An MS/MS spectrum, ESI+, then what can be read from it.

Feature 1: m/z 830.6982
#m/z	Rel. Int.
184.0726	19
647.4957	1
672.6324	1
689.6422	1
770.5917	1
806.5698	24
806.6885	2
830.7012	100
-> [M+H]+ of PC O-40:1, C48H96NO7P (rule-based lipid annotation). Sum composition; the individual chains are not resolved. Retention 9.0 min.
Annotated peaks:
  m/z 830.7012 C48H97NO7P+ (precursor)
  m/z 689.6422 C45H85O4+
  m/z 647.4957 C36H72O7P+
  m/z 184.0726 C5H15NO4P+

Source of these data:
Species: Mus musculus
Time: 10 months
Material: plasma
Treatment: maternal Western high-fat diet, no BPA
Title: Metabolomics Workbench ST000670 - GNPS - Exposure to high fat diets and bisphenol
